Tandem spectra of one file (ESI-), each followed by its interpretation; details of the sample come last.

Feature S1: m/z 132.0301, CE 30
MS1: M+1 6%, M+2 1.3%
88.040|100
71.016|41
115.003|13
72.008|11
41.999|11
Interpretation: The ion is C4H6NO4-. Retention time: 390 s.
Peak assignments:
115.003 = C4H3O4-
88.040 = C3H6NO2-
72.008 = C2H2NO2-
41.999 = CNO-

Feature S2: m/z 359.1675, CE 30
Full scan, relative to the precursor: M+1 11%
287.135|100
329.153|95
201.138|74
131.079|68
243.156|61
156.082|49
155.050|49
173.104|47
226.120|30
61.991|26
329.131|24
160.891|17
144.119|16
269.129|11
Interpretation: The ion is C13H23N6O6-. Retention time: 394 s.
Peak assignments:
329.153 = C12H21N6O5-
287.135 = C11H19N4O5-
243.156 = C9H19N6O2-
226.120 = C10H16N3O3-
173.104 = C6H13N4O2-

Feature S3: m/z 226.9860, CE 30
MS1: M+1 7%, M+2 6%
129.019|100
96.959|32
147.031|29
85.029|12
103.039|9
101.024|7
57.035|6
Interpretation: Best ion formula, uncertain: C5H7O8S-. Retention time: 407 s.
Peak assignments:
147.031 = C5H7O5-
129.019 = C5H5O4-
103.039 = C4H7O3-
101.024 = C4H5O3-
96.959 = HO4S-
85.029 = C4H5O2-
57.035 = C3H5O-

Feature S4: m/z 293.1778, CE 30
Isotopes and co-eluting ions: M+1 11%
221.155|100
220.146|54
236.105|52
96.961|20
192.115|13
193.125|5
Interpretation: Myristyl sulfate, C14H30O4S, [M-H]-, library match (level 2). SMILES O=S(=O)(O)OCCCCCCCCCCCCCC The spectrum does not place double bonds or branches. Retention time: 672 s.
Peak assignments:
96.961 = HO4S-

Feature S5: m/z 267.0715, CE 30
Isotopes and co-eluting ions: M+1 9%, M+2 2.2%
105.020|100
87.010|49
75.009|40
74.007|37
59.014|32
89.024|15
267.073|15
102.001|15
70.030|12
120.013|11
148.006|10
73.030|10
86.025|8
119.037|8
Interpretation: C9H15O9-; most likely C9H16O9 as [M-H]-. No structure assigned. Retention time: 379 s.
Peak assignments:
267.073 = precursor
105.020 = C3H5O4-
89.024 = C3H5O3-
87.010 = C3H3O3-
75.009 = C2H3O3-
73.030 = C3H5O2-
59.014 = C2H3O2-

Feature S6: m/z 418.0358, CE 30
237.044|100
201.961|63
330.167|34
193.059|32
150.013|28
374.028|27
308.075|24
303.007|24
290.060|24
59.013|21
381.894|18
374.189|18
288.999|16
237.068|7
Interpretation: C12H17N3NaO8S2-; most likely C12H19N3O8S2 as [M+Na-2H]-. No structure assigned. Likely class: Carboxylic acids and derivatives. Another ion of the same compound would help confirm this. Retention time: 423 s.
Peak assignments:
308.075 = C12H15NNaO7-
237.044 = C8H13O6S-
193.059 = C7H10N2NaO3-
150.013 = C6H4N3S-
59.013 = C2H3O2-

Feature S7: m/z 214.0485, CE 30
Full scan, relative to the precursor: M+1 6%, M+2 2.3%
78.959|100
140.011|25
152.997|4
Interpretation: The ion is C5H13NO6P-. Likely class: Glycerophospholipids. Retention time: 380 s.
Peak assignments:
152.997 = C3H6O5P-
140.011 = C2H7NO4P-
78.959 = O3P-

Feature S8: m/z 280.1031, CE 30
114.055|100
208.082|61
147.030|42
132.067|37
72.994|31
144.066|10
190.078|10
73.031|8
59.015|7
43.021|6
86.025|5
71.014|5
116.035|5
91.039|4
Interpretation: The ion is C10H18NO8-. Retention time: 382 s.
Peak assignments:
208.082 = C7H14NO6-
147.030 = C5H7O5-
144.066 = C6H10NO3-
132.067 = C5H10NO3-
116.035 = C4H6NO3-
114.055 = C5H8NO2-
91.039 = C3H7O3-
86.025 = C3H4NO2-
73.031 = C3H5O2-
72.994 = C2HO3-
71.014 = C3H3O2-
59.015 = C2H3O2-
43.021 = C2H3O-

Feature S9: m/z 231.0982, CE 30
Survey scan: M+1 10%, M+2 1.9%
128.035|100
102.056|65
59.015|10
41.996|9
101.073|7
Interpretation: The ion is C9H15N2O5-. Retention time: 398 s.
Peak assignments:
128.035 = C5H6NO3-
102.056 = C4H8NO2-
101.073 = C4H9N2O-
59.015 = C2H3O2-

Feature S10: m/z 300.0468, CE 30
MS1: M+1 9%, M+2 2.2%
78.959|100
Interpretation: C8H15NO9P-; most likely C8H16NO9P as [M-H]-. No structure assigned. Retention time: 424 s.
Peak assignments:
78.959 = O3P-
Chance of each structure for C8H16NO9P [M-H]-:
N-Acetyl-glucosamine 1-phosphate, CC(=O)NC1C(OP(=O)(O)O)OC(CO)C(O)C1O (0.28)
N-Acetyl-D-Glucosamine 6-Phosphate, CC(=O)NC1C(O)OC(COP(=O)(O)O)C(O)C1O (0.05)
other (0.67)

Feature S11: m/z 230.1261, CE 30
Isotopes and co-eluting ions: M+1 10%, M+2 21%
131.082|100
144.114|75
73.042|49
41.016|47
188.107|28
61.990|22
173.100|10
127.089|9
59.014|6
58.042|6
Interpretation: The ion is C8H16N5O3-. Retention time: 436 s.
Peak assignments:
144.114 = C6H14N3O-
131.082 = C5H11N2O2-
127.089 = C6H11N2O-
73.042 = C2H5N2O-
59.014 = C2H3O2-

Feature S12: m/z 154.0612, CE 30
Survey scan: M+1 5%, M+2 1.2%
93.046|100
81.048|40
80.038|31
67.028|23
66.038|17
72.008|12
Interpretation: The ion is C6H8N3O2-. Retention time: 398 s.
Peak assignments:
93.046 = C5H5N2-
72.008 = C2H2NO2-
67.028 = C3H3N2-

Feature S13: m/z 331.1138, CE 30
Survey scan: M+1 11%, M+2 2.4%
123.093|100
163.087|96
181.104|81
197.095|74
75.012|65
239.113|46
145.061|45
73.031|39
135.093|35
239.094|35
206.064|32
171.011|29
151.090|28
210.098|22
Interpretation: Not annotated. Retention time: 385 s.

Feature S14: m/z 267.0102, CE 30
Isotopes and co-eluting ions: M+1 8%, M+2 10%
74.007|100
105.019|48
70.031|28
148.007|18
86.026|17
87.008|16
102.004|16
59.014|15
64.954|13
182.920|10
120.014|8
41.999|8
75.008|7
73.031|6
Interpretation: C7H11N2O5S2-; most likely C7H12N2O5S2 as [M-H]-. No structure assigned. Retention time: 377 s.
Peak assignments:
148.007 = C4H6NO3S-
120.014 = C3H6NO2S-
105.019 = C3H5O4-
87.008 = C3H3O3-
86.026 = C3H4NO2-
74.007 = C2H4NS-
70.031 = C3H4NO-
64.954 = HS2-
59.014 = C2H3O2-
41.999 = CNO-
Chance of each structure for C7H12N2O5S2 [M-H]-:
NC(CSSCC(NC=O)C(=O)O)C(=O)O (in silico) (0.09)
NC(CSSCC(N)(C=O)C(=O)O)C(=O)O (0.04)
other (0.87)

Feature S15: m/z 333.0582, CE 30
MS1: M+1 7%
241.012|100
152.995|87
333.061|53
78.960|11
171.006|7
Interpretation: C9H18O11P-; most likely C9H19O11P as [M-H]-. No structure assigned. Retention time: 415 s.
Peak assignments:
333.061 = precursor
241.012 = C6H10O8P-
171.006 = C3H8O6P-
152.995 = C3H6O5P-
78.960 = O3P-
Chance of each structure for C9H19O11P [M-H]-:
Glycerylphosphoinositol, O=P(O)(OCC(O)CO)OC1C(O)C(O)C(O)C(O)C1O (0.49)
O=P(O)(OCC(O)CO)OC1OC(CO)C(O)C(O)C1O (0.07)
O=P(O)(OC(CO)CO)OC1C(O)C(O)C(O)C(O)C1O (in silico) (0.03)
other (0.41)

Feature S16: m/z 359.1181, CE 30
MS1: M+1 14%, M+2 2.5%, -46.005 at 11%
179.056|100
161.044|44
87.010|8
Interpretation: The ion is C12H23O12-. Retention time: 382 s.
Peak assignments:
179.056 = C6H11O6-
161.044 = C6H9O5-
87.010 = C3H3O3-

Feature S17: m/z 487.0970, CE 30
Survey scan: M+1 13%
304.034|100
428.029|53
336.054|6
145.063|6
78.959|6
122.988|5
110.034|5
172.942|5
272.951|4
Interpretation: Level 2: Citicoline | C14H26N4O11P2 | [M-H]- | c1(=O)nc(N)ccn1C1OC(COP(=O)([O-])OP(=O)(O)OCC[N+](C)(C)C)C(O)C1O. Retention time: 426 s.
Peak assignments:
428.029 = C11H16N3O11P2-
78.959 = O3P- metaphosphate

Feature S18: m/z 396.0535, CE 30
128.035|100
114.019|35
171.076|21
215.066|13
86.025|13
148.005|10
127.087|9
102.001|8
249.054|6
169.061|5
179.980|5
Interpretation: C12H18N3O8S2-; most likely C12H19N3O8S2 as [M-H]-. No structure assigned. Retention time: 422 s.
Peak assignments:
171.076 = C7H11N2O3-
169.061 = C7H9N2O3-
128.035 = C5H6NO3-
127.087 = C6H11N2O-
114.019 = C4H4NO3-
102.001 = C3H4NOS-
86.025 = C3H4NO2-
Chance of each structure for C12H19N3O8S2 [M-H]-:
NC(CCC(=O)NC(CSSCC(NC=O)C(=O)O)C(=O)O)C(=O)O (in silico) (0.16)
other (0.84)

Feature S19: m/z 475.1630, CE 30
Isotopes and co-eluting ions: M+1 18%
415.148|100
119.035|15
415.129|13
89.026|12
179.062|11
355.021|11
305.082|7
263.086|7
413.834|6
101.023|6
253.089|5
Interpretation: C17H31O15-; most likely C15H28O13 as [M+CH3COO]-. No structure assigned. Retention time: 416 s.
Peak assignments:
415.148 = C15H27O13-
253.089 = C16H13O3-
119.035 = C4H7O4-
101.023 = C4H5O3-
89.026 = C3H5O3-
Chance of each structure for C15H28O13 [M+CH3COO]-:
OCC1OC(OCC(O)COC2OC(CO)C(O)C(O)C2O)C(O)C(O)C1O (0.08)
OCC(O)C(O)C1OC(CO)C(OC2OC(CO)C(O)C(O)C2O)C(O)C1O (0.03)
other (0.89)

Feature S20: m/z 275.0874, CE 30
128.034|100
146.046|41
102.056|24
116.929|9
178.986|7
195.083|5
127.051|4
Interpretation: The ion is C10H15N2O7-. Retention time: 439 s.
Peak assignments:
146.046 = C5H8NO4-
128.034 = C5H6NO3-
127.051 = C5H7N2O2-
102.056 = C4H8NO2-

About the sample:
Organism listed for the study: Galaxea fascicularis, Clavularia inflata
Acquired on: ABI Sciex 6600 TripleTOF
Preparation in this study: Frozen holobiont ground, extracted with methanol/acetonitrile/water (2:2:1), dried, reconstituted in acetonitrile/water; HILIC (BEH Amide) LC-MS/MS on TripleTOF 6600, IDA, positive and negative modes.
This injection: time: 72 h; treatment: heat stress (33 °C); material: whole coral holobiont; method: HILIC, negative mode; chromatography: HILIC; ACQUITY UPLC BEH Amide (100 x 2.1mm,1.7um)
Dataset: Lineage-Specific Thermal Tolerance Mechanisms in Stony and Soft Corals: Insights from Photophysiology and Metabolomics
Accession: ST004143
